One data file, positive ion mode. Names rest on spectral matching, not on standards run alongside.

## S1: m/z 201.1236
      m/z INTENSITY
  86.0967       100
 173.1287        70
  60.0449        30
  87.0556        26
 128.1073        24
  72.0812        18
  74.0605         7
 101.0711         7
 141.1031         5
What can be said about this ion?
The ion is C9H17N2O3+. Likely class: Carboxylic acids and derivatives. Possibly formed in the source. Retention time: 2.0 min.
Peak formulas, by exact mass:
- 60.0449 C2H6NO+ (C7H11NO2 lost)
- 72.0812 C4H10N+ (C5H7NO3 lost)
- 74.0605 C3H8NO+ (C6H9NO2 lost)
- 86.0967 C5H12N+ (C4H5NO3 lost)
- 87.0556 C3H7N2O+ (C6H10O2 lost)
- 101.0711 C4H9N2O+ (C5H8O2 lost)
- 128.1073 C7H14NO+ (C2H3NO2 lost)
- 141.1031 C7H13N2O+ (C2H4O2 lost)
- 173.1287 C8H17N2O2+ (CO lost)

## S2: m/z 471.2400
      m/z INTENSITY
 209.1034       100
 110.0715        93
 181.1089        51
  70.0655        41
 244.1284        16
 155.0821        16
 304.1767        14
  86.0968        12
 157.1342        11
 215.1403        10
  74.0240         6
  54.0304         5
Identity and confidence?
Likely formula C20H34N6O5S ([M+H]+, ion C20H35N6O5S+). Likely class: Polypeptides. Retention time: 1.0 min.
Structure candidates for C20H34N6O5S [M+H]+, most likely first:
- CSCCC(NC(=O)C(CC(C)C)NC(=O)C(C)NC(=O)C(N)Cc1cnc[nH]1)C(=O)O (in silico) 0.10
- CCC(C)C(NC(=O)C(C)NC(=O)C(N)Cc1cnc[nH]1)C(=O)NC(CCSC)C(=O)O (in silico) 0.05
- not listed 0.85
Peak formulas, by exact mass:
- 70.0655 C4H8N+
- 74.0240 C2H4NO2+
- 86.0968 C5H12N+
- 110.0715 C5H8N3+
- 155.0821 C7H11N2O2+
- 157.1342 C8H17N2O+
- 181.1089 C8H13N4O+
- 209.1034 C9H13N4O2+
- 215.1403 C10H19N2O3+
- 304.1767 C15H22N5O2+ (C5H13NO3S lost)

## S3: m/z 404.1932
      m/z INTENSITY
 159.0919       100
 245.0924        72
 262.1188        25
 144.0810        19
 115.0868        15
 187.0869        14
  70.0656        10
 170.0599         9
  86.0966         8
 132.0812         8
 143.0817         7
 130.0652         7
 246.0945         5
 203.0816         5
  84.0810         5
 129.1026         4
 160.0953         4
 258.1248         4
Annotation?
Likely formula C19H25N5O5 ([M+H]+, ion C19H26N5O5+). Likely class: Polypeptides. Retention time: 1.9 min.
Structure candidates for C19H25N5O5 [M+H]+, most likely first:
- CC(N)C(=O)NC(C)C(=O)NC(Cc1c[nH]c2ccccc12)C(=O)NCC(=O)O (in silico) 0.22
- not listed 0.78
Peak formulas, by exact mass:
- 70.0656 C4H8N+
- 84.0810 C5H10N+
- 86.0966 C5H12N+
- 115.0868 C5H11N2O+
- 129.1026 C6H13N2O+
- 130.0652 C9H8N+
- 132.0812 C9H10N+
- 143.0817 C6H11N2O2+
- 144.0810 C10H10N+
- 159.0919 C10H11N2+
- 170.0599 C11H8NO+
- 187.0869 C11H11N2O+
- 203.0816 C11H11N2O2+
- 245.0924 C13H13N2O3+ (C6H13N3O2 lost)
- 258.1248 C14H16N3O2+ (C5H10N2O3 lost)
- 262.1188 C13H16N3O3+ (C6H10N2O2 lost)

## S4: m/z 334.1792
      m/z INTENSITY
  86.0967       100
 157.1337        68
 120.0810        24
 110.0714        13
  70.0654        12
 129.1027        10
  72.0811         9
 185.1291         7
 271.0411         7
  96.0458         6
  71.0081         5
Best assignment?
Likely formula C14H27N3O4S ([M+H]+, ion C14H28N3O4S+). Retention time: 1.9 min.
Structure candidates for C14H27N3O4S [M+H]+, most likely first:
- Ala-Ile-Met, CCC(C)C(NC(=O)C(C)N)C(=O)NC(CCSC)C(=O)O 0.11
- Ile-Ala-Met, CCC(C)C(N)C(=O)NC(C)C(=O)NC(CCSC)C(=O)O 0.04
- not listed 0.85
Peak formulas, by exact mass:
- 70.0654 C4H8N+
- 72.0811 C4H10N+
- 86.0967 C5H12N+
- 110.0714 C5H8N3+
- 120.0810 C8H10N+
- 129.1027 C6H13N2O+
- 157.1337 C8H17N2O+ (C6H11NO3S lost)
- 185.1291 C9H17N2O2+ (C5H11NO2S lost)

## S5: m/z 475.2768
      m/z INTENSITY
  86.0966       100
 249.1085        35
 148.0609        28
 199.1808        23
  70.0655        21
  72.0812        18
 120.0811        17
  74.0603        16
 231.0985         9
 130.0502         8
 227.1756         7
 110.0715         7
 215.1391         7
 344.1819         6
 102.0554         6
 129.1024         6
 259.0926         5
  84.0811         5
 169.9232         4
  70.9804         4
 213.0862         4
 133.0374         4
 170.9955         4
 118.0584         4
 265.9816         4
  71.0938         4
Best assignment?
Likely formula C21H38N4O8 ([M+H]+, ion C21H39N4O8+). Retention time: 1.9 min.
Structure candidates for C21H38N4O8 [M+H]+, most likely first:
- CCC(C)C(N)C(=O)NC(CC(C)C)C(=O)NC(C(=O)NC(CCC(=O)O)C(=O)O)C(C)O 0.14
- CCC(C)C(N)C(=O)NC(C(=O)NC(C(=O)NC(CCC(=O)O)C(=O)O)C(C)O)C(C)CC (in silico) 0.08
- CCC(C)C(NC(=O)C(N)CC(C)C)C(=O)NC(C(=O)NC(CCC(=O)O)C(=O)O)C(C)O (in silico) 0.03
- not listed 0.75
Peak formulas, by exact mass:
- 70.0655 C4H8N+
- 72.0812 C4H10N+
- 74.0603 C3H8NO+
- 84.0811 C5H10N+
- 86.0966 C5H12N+
- 102.0554 C4H8NO2+
- 110.0715 C5H8N3+
- 120.0811 C8H10N+
- 129.1024 C6H13N2O+
- 130.0502 C5H8NO3+
- 148.0609 C5H10NO4+
- 199.1808 C11H23N2O+
- 215.1391 C10H19N2O3+
- 227.1756 C12H23N2O2+
- 231.0985 C9H15N2O5+
- 249.1085 C9H17N2O6+
- 259.0926 C10H15N2O6+
- 344.1819 C15H26N3O6+ (C6H13NO2 lost)

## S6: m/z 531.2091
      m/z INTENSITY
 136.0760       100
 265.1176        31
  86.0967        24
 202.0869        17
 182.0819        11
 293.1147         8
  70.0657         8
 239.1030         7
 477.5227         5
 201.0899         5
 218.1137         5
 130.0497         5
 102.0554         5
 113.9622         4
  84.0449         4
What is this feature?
Likely formula C25H30N4O9 ([M+H]+, ion C25H31N4O9+). Retention time: 1.6 min.
Structure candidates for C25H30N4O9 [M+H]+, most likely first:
- NC(Cc1ccc(O)cc1)C(=O)NC(CCC(=O)O)C(=O)NC(Cc1ccc(O)cc1)C(=O)NCC(=O)O (in silico) 0.17
- not listed 0.83
Peak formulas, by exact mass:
- 70.0657 C4H8N+
- 86.0967 C5H12N+
- 102.0554 C4H8NO2+
- 130.0497 C5H8NO3+
- 136.0760 C8H10NO+
- 182.0819 C9H12NO3+
- 202.0869 C12H12NO2+
- 218.1137 C8H16N3O4+
- 239.1030 C11H15N2O4+
- 265.1176 C13H17N2O4+
- 293.1147 C14H17N2O5+

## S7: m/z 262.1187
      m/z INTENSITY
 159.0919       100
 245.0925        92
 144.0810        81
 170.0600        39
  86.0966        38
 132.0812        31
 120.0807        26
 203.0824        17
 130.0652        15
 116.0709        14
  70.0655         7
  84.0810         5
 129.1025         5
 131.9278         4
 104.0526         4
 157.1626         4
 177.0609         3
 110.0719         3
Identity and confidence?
Formula C13H15N3O3, ion [M+H]+. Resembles Trp-gly (NC(Cc1c[nH]c2ccccc12)C(=O)NCC(=O)O) but not peak for peak; possibly an isomer. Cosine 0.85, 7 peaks. Possibly an in-source product of S3. Retention time: 2.0 min.
Peak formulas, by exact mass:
- 130.0652 C9H8N+ (C4H8N2O3 lost)
- 132.0812 C9H10N+ (C4H6N2O3 lost)
- 144.0810 C10H10N+ (C3H6N2O3 lost)
- 159.0919 C10H11N2+ (C3H5NO3 lost)
- 170.0600 C11H8NO+ (C2H8N2O2 lost)
- 203.0824 C11H11N2O2+ (C2H5NO lost)
- 245.0925 C13H13N2O3+ (NH3 lost)

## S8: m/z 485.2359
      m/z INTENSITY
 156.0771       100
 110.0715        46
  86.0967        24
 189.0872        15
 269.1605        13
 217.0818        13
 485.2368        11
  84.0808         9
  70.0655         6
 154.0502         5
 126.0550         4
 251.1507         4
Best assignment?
Likely formula C20H32N6O8 ([M+H]+, ion C20H33N6O8+). Likely class: Polypeptides. Retention time: 2.0 min.
Structure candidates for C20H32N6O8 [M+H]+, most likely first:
- CC(C)CC(NC(=O)C(CCC(=O)O)NC(=O)C(N)CO)C(=O)NC(Cc1cnc[nH]1)C(=O)O (in silico) 0.09
- CCC(C)C(NC(=O)C(CCC(=O)O)NC(=O)C(N)CO)C(=O)NC(Cc1cnc[nH]1)C(=O)O (in silico) 0.08
- not listed 0.83
Peak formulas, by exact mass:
- 70.0655 C4H8N+
- 84.0808 C5H10N+
- 86.0967 C5H12N+
- 110.0715 C5H8N3+
- 126.0550 C6H8NO2+
- 154.0502 C7H8NO3+
- 156.0771 C6H10N3O2+
- 189.0872 C7H13N2O4+
- 217.0818 C8H13N2O5+
- 251.1507 C12H19N4O2+
- 485.2368 C20H33N6O8+ precursor

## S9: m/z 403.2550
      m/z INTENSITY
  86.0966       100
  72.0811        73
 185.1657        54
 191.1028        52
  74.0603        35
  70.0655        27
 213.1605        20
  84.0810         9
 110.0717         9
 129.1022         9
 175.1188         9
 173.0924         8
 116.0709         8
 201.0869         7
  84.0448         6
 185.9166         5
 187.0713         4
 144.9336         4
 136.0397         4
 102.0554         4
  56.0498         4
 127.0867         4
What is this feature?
Likely formula C18H34N4O6 ([M+H]+, ion C18H35N4O6+). Likely class: Polypeptides. Retention time: 1.0 min.
Peak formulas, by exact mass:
- 70.0655 C4H8N+
- 72.0811 C4H10N+
- 74.0603 C3H8NO+
- 84.0448 C4H6NO+
- 84.0810 C5H10N+
- 86.0966 C5H12N+
- 102.0554 C4H8NO2+
- 110.0717 C5H8N3+
- 116.0709 C5H10NO2+
- 129.1022 C6H13N2O+
- 136.0397 C7H6NO2+
- 173.0924 C7H13N2O3+
- 175.1188 C6H15N4O2+
- 185.1657 C10H21N2O+
- 187.0713 C7H11N2O4+
- 191.1028 C7H15N2O4+
- 201.0869 C8H13N2O4+
- 213.1605 C11H21N2O2+ (C7H14N2O4 lost)

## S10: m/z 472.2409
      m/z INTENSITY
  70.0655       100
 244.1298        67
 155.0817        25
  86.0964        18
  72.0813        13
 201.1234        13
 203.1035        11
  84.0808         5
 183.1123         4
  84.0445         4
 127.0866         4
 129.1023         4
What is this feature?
The ion is C20H34N5O8+. Retention time: 2.1 min.
Peak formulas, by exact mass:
- 70.0655 C4H8N+
- 72.0813 C4H10N+
- 84.0808 C5H10N+
- 86.0964 C5H12N+
- 155.0817 C7H11N2O2+
- 183.1123 C9H15N2O2+
- 201.1234 C9H17N2O3+
- 203.1035 C8H15N2O4+
- 244.1298 C10H18N3O4+

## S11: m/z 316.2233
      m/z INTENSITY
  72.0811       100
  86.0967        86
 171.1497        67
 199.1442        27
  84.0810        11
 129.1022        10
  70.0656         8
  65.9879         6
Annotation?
Likely formula C15H29N3O4 ([M+H]+, ion C15H30N3O4+). Retention time: 1.7 min.
Structure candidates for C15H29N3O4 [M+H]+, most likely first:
- CC(C)C(N)C(=O)NC(C(=O)NC(C(=O)O)C(C)C)C(C)C 0.25
- not listed 0.75
Peak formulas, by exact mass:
- 70.0656 C4H8N+
- 72.0811 C4H10N+
- 84.0810 C5H10N+
- 86.0967 C5H12N+
- 129.1022 C6H13N2O+ (C9H17NO3 lost)
- 171.1497 C9H19N2O+ (C6H11NO3 lost)
- 199.1442 C10H19N2O2+ (C5H11NO2 lost)

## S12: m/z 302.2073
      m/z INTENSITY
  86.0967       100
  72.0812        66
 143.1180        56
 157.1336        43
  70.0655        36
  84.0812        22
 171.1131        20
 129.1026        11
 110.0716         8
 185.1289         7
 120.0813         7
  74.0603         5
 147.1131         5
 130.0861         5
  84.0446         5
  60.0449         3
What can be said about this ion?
Likely formula C14H27N3O4 ([M+H]+, ion C14H28N3O4+). Retention time: 2.1 min.
Structure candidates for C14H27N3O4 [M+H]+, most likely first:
- Ala-Val-Ile, CCC(C)C(NC(=O)C(NC(=O)C(C)N)C(C)C)C(=O)O 0.17
- Ala-Val-Leu, CC(C)CC(NC(=O)C(NC(=O)C(C)N)C(C)C)C(=O)O 0.12
- not listed 0.71
Peak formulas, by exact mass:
- 70.0655 C4H8N+
- 72.0812 C4H10N+
- 74.0603 C3H8NO+
- 84.0446 C4H6NO+
- 84.0812 C5H10N+
- 86.0967 C5H12N+
- 110.0716 C5H8N3+ (C9H20O4 lost)
- 120.0813 C8H10N+ (C6H18N2O4 lost)
- 129.1026 C6H13N2O+ (C8H15NO3 lost)
- 130.0861 C6H12NO2+ (C8H16N2O2 lost)
- 143.1180 C7H15N2O+ (C7H13NO3 lost)
- 147.1131 C6H15N2O2+ (C8H13NO2 lost)
- 157.1336 C8H17N2O+ (C6H11NO3 lost)
- 171.1131 C8H15N2O2+ (C6H13NO2 lost)
- 185.1289 C9H17N2O2+ (C5H11NO2 lost)

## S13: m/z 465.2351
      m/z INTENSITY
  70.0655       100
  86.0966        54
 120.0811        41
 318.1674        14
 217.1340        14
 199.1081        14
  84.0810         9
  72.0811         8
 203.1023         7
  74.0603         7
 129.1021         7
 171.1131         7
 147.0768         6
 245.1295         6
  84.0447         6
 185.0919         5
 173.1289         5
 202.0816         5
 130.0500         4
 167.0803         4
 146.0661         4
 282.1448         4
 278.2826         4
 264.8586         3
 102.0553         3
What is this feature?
Likely formula C22H32N4O7 ([M+H]+, ion C22H33N4O7+). Likely class: Polypeptides. Retention time: 2.1 min.
Structure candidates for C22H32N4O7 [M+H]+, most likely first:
- CC(O)C(NC(=O)C(NC(=O)C1CCCN1C(=O)C(N)Cc1ccccc1)C(C)O)C(=O)O (in silico) 0.20
- not listed 0.80
Peak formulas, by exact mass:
- 70.0655 C4H8N+
- 72.0811 C4H10N+
- 74.0603 C3H8NO+
- 84.0447 C4H6NO+
- 84.0810 C5H10N+
- 86.0966 C5H12N+
- 120.0811 C8H10N+
- 129.1021 C6H13N2O+
- 130.0500 C5H8NO3+
- 147.0768 C5H11N2O3+
- 171.1131 C8H15N2O2+
- 173.1289 C8H17N2O2+
- 185.0919 C8H13N2O3+
- 199.1081 C9H15N2O3+
- 202.0816 C7H12N3O4+
- 203.1023 C8H15N2O4+
- 217.1340 C13H17N2O+
- 245.1295 C14H17N2O2+
- 318.1674 C13H24N3O6+ (C9H9NO lost)

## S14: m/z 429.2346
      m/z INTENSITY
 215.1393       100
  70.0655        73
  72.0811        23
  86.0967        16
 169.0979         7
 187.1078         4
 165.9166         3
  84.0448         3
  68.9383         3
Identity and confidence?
Likely formula C19H32N4O7 ([M+H]+, ion C19H33N4O7+). Likely class: Polypeptides. Retention time: 1.2 min.
Structure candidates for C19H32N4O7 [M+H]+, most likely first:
- CC(C)C(N)C(=O)NC(CC(=O)O)C(=O)N1CCCC1C(=O)NC(C(=O)O)C(C)C (in silico) 0.22
- not listed 0.78
Peak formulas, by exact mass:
- 70.0655 C4H8N+
- 72.0811 C4H10N+
- 86.0967 C5H12N+
- 169.0979 C8H13N2O2+
- 187.1078 C8H15N2O3+
- 215.1393 C10H19N2O3+

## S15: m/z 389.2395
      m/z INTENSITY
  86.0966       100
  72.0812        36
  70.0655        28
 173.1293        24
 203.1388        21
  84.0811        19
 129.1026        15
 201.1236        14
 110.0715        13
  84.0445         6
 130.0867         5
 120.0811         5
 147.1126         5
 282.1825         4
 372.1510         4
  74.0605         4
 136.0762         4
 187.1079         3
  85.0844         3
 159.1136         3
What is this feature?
Likely formula C17H32N4O6 ([M+H]+, ion C17H33N4O6+). Likely class: Polypeptides. Retention time: 2.0 min.
Peak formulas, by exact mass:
- 70.0655 C4H8N+
- 72.0812 C4H10N+
- 84.0445 C4H6NO+
- 84.0811 C5H10N+
- 86.0966 C5H12N+
- 110.0715 C5H8N3+
- 120.0811 C8H10N+
- 129.1026 C6H13N2O+
- 130.0867 C6H12NO2+
- 147.1126 C6H15N2O2+
- 173.1293 C8H17N2O2+
- 201.1236 C9H17N2O3+ (C8H16N2O3 lost)
- 203.1388 C9H19N2O3+ (C8H14N2O3 lost)

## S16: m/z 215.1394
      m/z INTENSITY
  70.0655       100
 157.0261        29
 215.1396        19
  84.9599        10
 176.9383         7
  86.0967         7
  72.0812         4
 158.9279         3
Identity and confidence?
Likely formula C10H18N2O3 ([M+H]+, ion C10H19N2O3+). Likely class: Carboxylic acids and derivatives. Retention time: 1.3 min.
Structure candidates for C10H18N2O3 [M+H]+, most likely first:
- H-Pro-Val-OH, CC(C)C(NC(=O)C1CCCN1)C(=O)O 0.50
- not listed 0.50
Peak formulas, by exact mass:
- 70.0655 C4H8N+ (C6H11NO3 lost)
- 86.0967 C5H12N+ (C5H7NO3 lost)
- 215.1396 C10H19N2O3+ precursor

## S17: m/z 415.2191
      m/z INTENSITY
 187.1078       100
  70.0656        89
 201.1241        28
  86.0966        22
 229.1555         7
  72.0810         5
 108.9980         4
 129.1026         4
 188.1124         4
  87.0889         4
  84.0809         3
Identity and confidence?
Likely formula C18H30N4O7 ([M+H]+, ion C18H31N4O7+). Retention time: 1.4 min.
Peak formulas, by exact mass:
- 70.0656 C4H8N+
- 72.0810 C4H10N+
- 86.0966 C5H12N+
- 129.1026 C6H13N2O+
- 187.1078 C8H15N2O3+
- 201.1241 C9H17N2O3+
- 229.1555 C11H21N2O3+ (C7H10N2O4 lost)

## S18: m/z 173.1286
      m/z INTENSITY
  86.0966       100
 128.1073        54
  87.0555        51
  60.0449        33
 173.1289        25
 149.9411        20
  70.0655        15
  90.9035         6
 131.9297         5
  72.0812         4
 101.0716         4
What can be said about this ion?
The ion is C8H17N2O2+. Likely class: Carboxylic acids and derivatives. Retention time: 2.0 min.
Peak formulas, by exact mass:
- 60.0449 C2H6NO+ (C6H11NO lost)
- 70.0655 C4H8N+ (C4H9NO2 lost)
- 72.0812 C4H10N+ (C4H7NO2 lost)
- 86.0966 C5H12N+ (C3H5NO2 lost)
- 87.0555 C3H7N2O+ (C5H10O lost)
- 128.1073 C7H14NO+ (CH3NO lost)
- 173.1289 C8H17N2O2+ precursor

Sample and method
Species: Mus musculus
Mass spectrometer: Q Exactive
Extract: methanol-water (1:1)
Method: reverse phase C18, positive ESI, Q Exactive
Dataset: ABX 3D Mouse Plates 1-16
Tags: 3DMouse
Accession: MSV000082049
